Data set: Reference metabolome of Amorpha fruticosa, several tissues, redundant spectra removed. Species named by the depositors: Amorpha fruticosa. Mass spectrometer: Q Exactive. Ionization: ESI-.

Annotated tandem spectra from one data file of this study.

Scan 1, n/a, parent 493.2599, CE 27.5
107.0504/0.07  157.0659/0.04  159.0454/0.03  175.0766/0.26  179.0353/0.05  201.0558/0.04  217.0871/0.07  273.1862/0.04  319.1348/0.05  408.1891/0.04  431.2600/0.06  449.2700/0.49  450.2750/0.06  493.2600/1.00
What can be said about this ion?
C30H37O6-; most likely C30H38O6 as [M-H]-. No structure assigned.
Peak formulas, by exact mass: 107.0504 C7H7O- | 157.0659 C11H9O- | 159.0454 C10H7O2- | 175.0766 C11H11O2- | 179.0353 C9H7O4- | 201.0558 C12H9O3- | 217.0871 C13H13O3- | 273.1862 C18H25O2- | 319.1348 C21H19O3- (loss of C9H18O3) | 431.2600 C29H35O3- (loss of CH2O3) | 449.2700 C29H37O4- (loss of CO2) | 493.2600 precursor

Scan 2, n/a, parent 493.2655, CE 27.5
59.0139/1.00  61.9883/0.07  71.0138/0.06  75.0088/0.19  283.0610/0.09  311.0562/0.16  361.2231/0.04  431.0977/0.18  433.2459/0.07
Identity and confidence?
The ion is C23H41O11-.
Peak formulas, by exact mass: 59.0139 C2H3O2- | 71.0138 C3H3O2- | 75.0088 C2H3O3- | 361.2231 C18H33O7- (loss of C5H8O4) | 433.2459 C21H37O9- (loss of C2H4O2)

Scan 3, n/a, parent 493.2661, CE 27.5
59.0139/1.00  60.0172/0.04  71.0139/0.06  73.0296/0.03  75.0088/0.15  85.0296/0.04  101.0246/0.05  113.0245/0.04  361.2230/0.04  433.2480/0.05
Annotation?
The ion is C23H41O11-.
Peak formulas, by exact mass: 59.0139 C2H3O2- | 71.0139 C3H3O2- | 75.0088 C2H3O3- | 101.0246 C4H5O3- | 113.0245 C5H5O3- | 361.2230 C18H33O7- (loss of C5H8O4)

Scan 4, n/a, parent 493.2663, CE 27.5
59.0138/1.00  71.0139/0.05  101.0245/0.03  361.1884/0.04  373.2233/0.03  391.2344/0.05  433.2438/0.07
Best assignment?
The ion is C23H41O11-.
Peak formulas, by exact mass: 59.0138 C2H3O2- | 71.0139 C3H3O2- | 361.1884 C17H29O8- (loss of C6H12O3) | 391.2344 C19H35O8- (loss of C4H6O3) | 433.2438 C21H37O9- (loss of C2H4O2)

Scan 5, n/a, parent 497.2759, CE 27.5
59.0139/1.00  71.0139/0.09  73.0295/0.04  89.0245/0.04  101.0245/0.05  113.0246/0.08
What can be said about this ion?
Tentative composition C26H41O9-.
Peak formulas, by exact mass: 59.0139 C2H3O2- | 71.0139 C3H3O2- | 73.0295 C3H5O2- | 101.0245 C4H5O3- | 113.0246 C5H5O3-

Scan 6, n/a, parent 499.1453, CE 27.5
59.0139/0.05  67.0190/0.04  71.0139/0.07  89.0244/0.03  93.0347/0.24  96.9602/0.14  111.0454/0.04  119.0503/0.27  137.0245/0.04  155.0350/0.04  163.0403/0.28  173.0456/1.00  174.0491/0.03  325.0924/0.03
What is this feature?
C22H27O13-; most likely C22H28O13 as [M-H]-. No structure assigned.
Peak formulas, by exact mass: 59.0139 C2H3O2- | 67.0190 C4H3O- | 71.0139 C3H3O2- | 93.0347 C6H5O- | 111.0454 C6H7O2- | 119.0503 C8H7O- | 137.0245 C7H5O3- | 155.0350 C7H7O4- | 163.0403 C9H7O3- | 173.0456 C7H9O5-

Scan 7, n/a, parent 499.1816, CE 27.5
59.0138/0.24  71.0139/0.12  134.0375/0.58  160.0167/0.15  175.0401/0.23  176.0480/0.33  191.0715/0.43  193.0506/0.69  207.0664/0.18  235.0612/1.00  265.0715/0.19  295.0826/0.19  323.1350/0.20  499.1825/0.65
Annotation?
C23H31O12-; most likely C23H32O12 as [M-H]-. No structure assigned.
Peak formulas, by exact mass: 59.0138 C2H3O2- | 71.0139 C3H3O2- | 134.0375 C8H6O2-• | 175.0401 C10H7O3- | 176.0480 C10H8O3-• | 191.0715 C11H11O3- | 193.0506 C10H9O4- | 207.0664 C11H11O4- | 235.0612 C12H11O5- | 265.0715 C13H13O6- | 295.0826 C14H15O7- | 323.1350 C13H23O9- (loss of C10H8O3) | 499.1825 precursor

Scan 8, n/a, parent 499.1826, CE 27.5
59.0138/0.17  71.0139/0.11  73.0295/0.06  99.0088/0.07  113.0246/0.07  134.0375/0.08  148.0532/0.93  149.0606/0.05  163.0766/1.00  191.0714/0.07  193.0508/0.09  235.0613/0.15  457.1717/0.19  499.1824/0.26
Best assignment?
C23H31O12-; most likely C23H32O12 as [M-H]-. No structure assigned.
Peak formulas, by exact mass: 59.0138 C2H3O2- | 71.0139 C3H3O2- | 73.0295 C3H5O2- | 99.0088 C4H3O3- | 113.0246 C5H5O3- | 148.0532 C9H8O2-• | 149.0606 C9H9O2- | 163.0766 C10H11O2- | 191.0714 C11H11O3- | 193.0508 C10H9O4- | 235.0613 C12H11O5- | 457.1717 C21H29O11- (loss of C2H2O) | 499.1824 precursor

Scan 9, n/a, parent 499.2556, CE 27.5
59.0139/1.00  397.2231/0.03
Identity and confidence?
Level 4: C25H40O10 | [M-H]-.
Peak formulas, by exact mass: 59.0139 C2H3O2-

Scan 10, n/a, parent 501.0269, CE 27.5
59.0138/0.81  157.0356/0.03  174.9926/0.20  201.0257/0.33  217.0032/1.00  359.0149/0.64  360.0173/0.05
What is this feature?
No annotation.

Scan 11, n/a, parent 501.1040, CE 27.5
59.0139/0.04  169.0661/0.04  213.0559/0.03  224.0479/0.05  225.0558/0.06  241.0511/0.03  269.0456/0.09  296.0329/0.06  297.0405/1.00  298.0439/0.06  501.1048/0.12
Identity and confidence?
C24H21O12-; most likely C24H22O12 as [M-H]-. No structure assigned. Likely class: Isoflavonoids.
Peak formulas, by exact mass: 169.0661 C12H9O- | 225.0558 C14H9O3- | 269.0456 C15H9O5- | 297.0405 C16H9O6- | 501.1048 precursor

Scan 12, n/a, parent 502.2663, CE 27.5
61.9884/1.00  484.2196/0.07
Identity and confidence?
No confident match or formula.

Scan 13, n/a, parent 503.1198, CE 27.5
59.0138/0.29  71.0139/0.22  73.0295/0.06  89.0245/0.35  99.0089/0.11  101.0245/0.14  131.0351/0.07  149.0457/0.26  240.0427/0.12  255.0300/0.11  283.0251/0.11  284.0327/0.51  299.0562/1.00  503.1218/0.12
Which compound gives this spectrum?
C24H23O12-; most likely C24H24O12 as [M-H]-. No structure assigned.
Peak formulas, by exact mass: 59.0138 C2H3O2- | 71.0139 C3H3O2- | 73.0295 C3H5O2- | 89.0245 C3H5O3- | 99.0089 C4H3O3- | 101.0245 C4H5O3- | 131.0351 C5H7O4- | 149.0457 C5H9O5- | 240.0427 C14H8O4-• | 284.0327 C15H8O6-• | 299.0562 C16H11O6- | 503.1218 precursor

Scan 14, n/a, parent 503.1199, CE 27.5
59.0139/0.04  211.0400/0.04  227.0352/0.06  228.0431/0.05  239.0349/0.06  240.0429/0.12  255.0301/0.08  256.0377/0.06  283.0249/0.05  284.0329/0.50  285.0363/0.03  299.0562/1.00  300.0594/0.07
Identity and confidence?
C24H23O12-; most likely C24H24O12 as [M-H]-. No structure assigned.
Peak formulas, by exact mass: 59.0139 C2H3O2- | 227.0352 C13H7O4- | 240.0429 C14H8O4-• | 284.0329 C15H8O6-• | 299.0562 C16H11O6-

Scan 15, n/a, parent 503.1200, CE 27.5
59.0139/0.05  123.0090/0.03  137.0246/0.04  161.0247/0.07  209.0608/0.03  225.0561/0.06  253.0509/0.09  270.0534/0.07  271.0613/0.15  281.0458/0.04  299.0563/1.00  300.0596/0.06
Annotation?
C24H23O12-; most likely C24H24O12 as [M-H]-. No structure assigned.
Peak formulas, by exact mass: 59.0139 C2H3O2- | 161.0247 C9H5O3- | 225.0561 C14H9O3- | 253.0509 C15H9O4- | 271.0613 C15H11O5- | 299.0563 C16H11O6-

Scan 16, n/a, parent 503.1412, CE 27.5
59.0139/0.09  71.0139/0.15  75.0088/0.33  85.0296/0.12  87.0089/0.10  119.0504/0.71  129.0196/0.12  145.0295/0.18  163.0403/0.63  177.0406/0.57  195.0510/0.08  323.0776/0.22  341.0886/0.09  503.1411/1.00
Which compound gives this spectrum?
C21H27O14-; most likely C21H28O14 as [M-H]-. No structure assigned. Likely class: Organooxygen compounds.
Chance of each structure for C21H28O14 [M-H]-: O=C(C=Cc1ccc(OC2OC(CO)C(O)C(O)C2O)cc1)OCC(O)C(O)C(O)C(O)C(=O)O (in silico), p=0.11 | other, p=0.89
Peak formulas, by exact mass: 59.0139 C2H3O2- | 71.0139 C3H3O2- | 75.0088 C2H3O3- | 85.0296 C4H5O2- | 87.0089 C3H3O3- | 119.0504 C8H7O- | 129.0196 C5H5O4- | 145.0295 C9H5O2- | 163.0403 C9H7O3- | 177.0406 C6H9O6- | 195.0510 C6H11O7- | 323.0776 C15H15O8- (loss of C6H12O6) | 341.0886 C15H17O9- (loss of C6H10O5) | 503.1411 precursor

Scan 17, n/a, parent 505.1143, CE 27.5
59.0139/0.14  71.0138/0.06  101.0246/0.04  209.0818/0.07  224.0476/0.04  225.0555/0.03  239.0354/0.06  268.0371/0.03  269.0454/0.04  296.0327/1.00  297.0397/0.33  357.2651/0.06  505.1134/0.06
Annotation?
C27H21O10-; most likely C27H22O10 as [M-H]-. No structure assigned.
Chance of each structure for C27H22O10 [M-H]-: COc1cc(C2Oc3ccc4c(=O)c(-c5ccc6c(c5)OCO6)coc4c3OC2CO)cc(OC)c1O (in silico), p=0.18 | other, p=0.82
Peak formulas, by exact mass: 59.0139 C2H3O2- | 71.0138 C3H3O2- | 101.0246 C4H5O3- | 209.0818 C11H13O4- | 269.0454 C15H9O5- | 505.1134 precursor

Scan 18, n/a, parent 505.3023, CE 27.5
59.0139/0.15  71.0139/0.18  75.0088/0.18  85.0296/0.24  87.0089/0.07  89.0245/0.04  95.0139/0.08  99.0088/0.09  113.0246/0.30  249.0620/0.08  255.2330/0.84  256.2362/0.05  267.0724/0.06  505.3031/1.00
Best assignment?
C25H45O10-; most likely C25H46O10 as [M-H]-. No structure assigned.
Chance of each structure for C25H46O10 [M-H]-: CCCCCCCCCCCCCCCC(=O)OCC(O)COC1OC(C(=O)O)C(O)C(O)C1O (in silico), p=0.09 | CCCCCCCCCCCCCCCC(=O)OCC(CO)OC1OC(C(=O)O)C(O)C(O)C1O (in silico), p=0.05 | other, p=0.86
Peak formulas, by exact mass: 59.0139 C2H3O2- | 71.0139 C3H3O2- | 75.0088 C2H3O3- | 85.0296 C4H5O2- | 87.0089 C3H3O3- | 89.0245 C3H5O3- | 95.0139 C5H3O2- | 99.0088 C4H3O3- | 113.0246 C5H5O3- | 249.0620 C9H13O8- | 255.2330 C16H31O2- | 267.0724 C9H15O9- | 505.3031 precursor

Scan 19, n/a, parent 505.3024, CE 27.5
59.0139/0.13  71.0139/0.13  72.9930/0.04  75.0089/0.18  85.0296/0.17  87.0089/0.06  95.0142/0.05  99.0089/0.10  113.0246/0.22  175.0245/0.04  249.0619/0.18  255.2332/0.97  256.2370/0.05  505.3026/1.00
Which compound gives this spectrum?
C25H45O10-; most likely C25H46O10 as [M-H]-. No structure assigned.
Chance of each structure for C25H46O10 [M-H]-: CCCCCCCCCCCCCCCC(=O)OCC(O)COC1OC(C(=O)O)C(O)C(O)C1O (in silico), p=0.09 | CCCCCCCCCCCCCCCC(=O)OCC(CO)OC1OC(C(=O)O)C(O)C(O)C1O (in silico), p=0.05 | other, p=0.86
Peak formulas, by exact mass: 59.0139 C2H3O2- | 71.0139 C3H3O2- | 75.0089 C2H3O3- | 85.0296 C4H5O2- | 87.0089 C3H3O3- | 95.0142 C5H3O2- | 99.0089 C4H3O3- | 113.0246 C5H5O3- | 249.0619 C9H13O8- | 255.2332 C16H31O2- | 505.3026 precursor

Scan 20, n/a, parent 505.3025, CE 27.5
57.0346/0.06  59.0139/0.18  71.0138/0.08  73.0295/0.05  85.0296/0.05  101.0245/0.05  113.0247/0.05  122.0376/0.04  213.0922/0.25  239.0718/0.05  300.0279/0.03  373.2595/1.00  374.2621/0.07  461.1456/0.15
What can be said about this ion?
C25H45O10-; most likely C25H46O10 as [M-H]-. No structure assigned.
Peak formulas, by exact mass: 57.0346 C3H5O- | 59.0139 C2H3O2- | 71.0138 C3H3O2- | 73.0295 C3H5O2- | 85.0296 C4H5O2- | 101.0245 C4H5O3- | 113.0247 C5H5O3- | 213.0922 C14H13O2- | 239.0718 C15H11O3- | 373.2595 C20H37O6- (loss of C5H8O4)

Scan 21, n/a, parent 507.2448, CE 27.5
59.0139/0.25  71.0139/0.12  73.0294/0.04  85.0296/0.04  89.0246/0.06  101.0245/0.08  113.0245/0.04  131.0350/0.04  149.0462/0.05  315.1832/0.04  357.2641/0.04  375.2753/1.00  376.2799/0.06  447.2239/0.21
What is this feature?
The ion is C23H39O12-.
Peak formulas, by exact mass: 59.0139 C2H3O2- | 71.0139 C3H3O2- | 73.0294 C3H5O2- | 85.0296 C4H5O2- | 89.0246 C3H5O3- | 101.0245 C4H5O3- | 149.0462 C5H9O5- | 357.2641 C20H37O5- (loss of C3H2O7) | 375.2753 C20H39O6- (loss of C3O6) | 447.2239 C21H35O10- (loss of C2H4O2)

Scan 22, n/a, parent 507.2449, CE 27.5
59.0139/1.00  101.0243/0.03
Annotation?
The ion is C23H39O12-.
Peak formulas, by exact mass: 59.0139 C2H3O2-

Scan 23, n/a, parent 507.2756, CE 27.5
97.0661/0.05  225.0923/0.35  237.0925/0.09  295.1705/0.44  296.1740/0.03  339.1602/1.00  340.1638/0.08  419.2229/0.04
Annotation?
C31H39O6-; most likely C31H40O6 as [M-H]-. No structure assigned.
Peak formulas, by exact mass: 97.0661 C6H9O- | 225.0923 C15H13O2- | 237.0925 C16H13O2- | 295.1705 C20H23O2- | 339.1602 C21H23O4- (loss of C10H16O2)

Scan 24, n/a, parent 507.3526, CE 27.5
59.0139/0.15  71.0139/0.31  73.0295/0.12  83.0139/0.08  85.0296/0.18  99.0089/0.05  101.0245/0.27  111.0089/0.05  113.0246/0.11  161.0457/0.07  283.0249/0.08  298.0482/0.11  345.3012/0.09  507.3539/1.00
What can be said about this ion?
The ion is C26H51O9-.
Peak formulas, by exact mass: 59.0139 C2H3O2- | 71.0139 C3H3O2- | 73.0295 C3H5O2- | 83.0139 C4H3O2- | 85.0296 C4H5O2- | 99.0089 C4H3O3- | 101.0245 C4H5O3- | 111.0089 C5H3O3- | 113.0246 C5H5O3- | 161.0457 C6H9O5- | 345.3012 C20H41O4- (loss of C6H10O5) | 507.3539 precursor

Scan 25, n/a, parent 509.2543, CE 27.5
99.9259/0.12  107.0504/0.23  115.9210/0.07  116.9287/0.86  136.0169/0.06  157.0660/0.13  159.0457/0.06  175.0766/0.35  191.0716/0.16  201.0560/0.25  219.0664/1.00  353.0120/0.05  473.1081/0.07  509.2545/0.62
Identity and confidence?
No annotation.

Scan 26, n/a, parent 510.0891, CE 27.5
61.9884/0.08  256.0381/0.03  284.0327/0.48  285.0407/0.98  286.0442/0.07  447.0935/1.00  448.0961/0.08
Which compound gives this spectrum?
Not annotated.

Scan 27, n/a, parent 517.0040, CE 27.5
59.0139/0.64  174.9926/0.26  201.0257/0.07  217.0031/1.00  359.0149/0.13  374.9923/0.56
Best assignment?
Unassigned.

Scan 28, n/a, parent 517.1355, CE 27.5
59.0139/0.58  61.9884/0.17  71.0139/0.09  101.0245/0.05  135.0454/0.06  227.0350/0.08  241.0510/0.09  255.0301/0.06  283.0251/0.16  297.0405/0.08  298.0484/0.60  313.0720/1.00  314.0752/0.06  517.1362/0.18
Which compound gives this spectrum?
The ion is C25H25O12-.
Peak formulas, by exact mass: 59.0139 C2H3O2- | 71.0139 C3H3O2- | 101.0245 C4H5O3- | 135.0454 C8H7O2- | 227.0350 C13H7O4- | 241.0510 C14H9O4- | 297.0405 C16H9O6- | 298.0484 C16H10O6-• | 313.0720 C17H13O6- | 517.1362 precursor

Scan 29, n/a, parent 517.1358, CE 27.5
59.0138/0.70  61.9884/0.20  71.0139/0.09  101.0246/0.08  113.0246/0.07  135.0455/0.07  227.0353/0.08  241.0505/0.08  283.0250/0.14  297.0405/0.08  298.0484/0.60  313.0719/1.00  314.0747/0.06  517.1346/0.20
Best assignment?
The ion is C25H25O12-.
Peak formulas, by exact mass: 59.0138 C2H3O2- | 71.0139 C3H3O2- | 101.0246 C4H5O3- | 113.0246 C5H5O3- | 135.0455 C8H7O2- | 227.0353 C13H7O4- | 241.0505 C14H9O4- | 297.0405 C16H9O6- | 298.0484 C16H10O6-• | 313.0719 C17H13O6- | 517.1346 precursor

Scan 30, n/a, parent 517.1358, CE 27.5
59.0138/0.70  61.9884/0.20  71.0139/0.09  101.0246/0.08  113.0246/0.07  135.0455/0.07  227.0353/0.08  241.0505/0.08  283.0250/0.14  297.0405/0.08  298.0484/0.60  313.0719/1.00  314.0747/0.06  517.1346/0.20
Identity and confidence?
The ion is C25H25O12-.
Peak formulas, by exact mass: 59.0138 C2H3O2- | 71.0139 C3H3O2- | 101.0246 C4H5O3- | 113.0246 C5H5O3- | 135.0455 C8H7O2- | 227.0353 C13H7O4- | 241.0505 C14H9O4- | 297.0405 C16H9O6- | 298.0484 C16H10O6-• | 313.0719 C17H13O6- | 517.1346 precursor

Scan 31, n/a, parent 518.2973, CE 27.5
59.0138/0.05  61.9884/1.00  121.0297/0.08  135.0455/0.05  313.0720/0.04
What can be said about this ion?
Unknown.

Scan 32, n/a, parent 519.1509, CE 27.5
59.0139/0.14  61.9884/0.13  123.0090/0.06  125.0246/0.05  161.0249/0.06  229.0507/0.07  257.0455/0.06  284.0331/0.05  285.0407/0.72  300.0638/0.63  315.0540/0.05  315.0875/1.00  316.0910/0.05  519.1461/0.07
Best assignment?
The ion is C25H27O12-.
Peak formulas, by exact mass: 59.0139 C2H3O2- | 125.0246 C6H5O3- | 161.0249 C9H5O3- | 229.0507 C13H9O4- | 257.0455 C14H9O5- | 285.0407 C15H9O6- | 300.0638 C16H12O6-• | 315.0875 C17H15O6- | 519.1461 precursor

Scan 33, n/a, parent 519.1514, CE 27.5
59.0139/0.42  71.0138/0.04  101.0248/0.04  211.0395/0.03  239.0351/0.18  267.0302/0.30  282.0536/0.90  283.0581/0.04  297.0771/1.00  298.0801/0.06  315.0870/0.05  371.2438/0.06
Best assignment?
The ion is C25H27O12-.
Peak formulas, by exact mass: 59.0139 C2H3O2- | 71.0138 C3H3O2- | 282.0536 C16H10O5-• | 297.0771 C17H13O5- | 315.0870 C17H15O6-
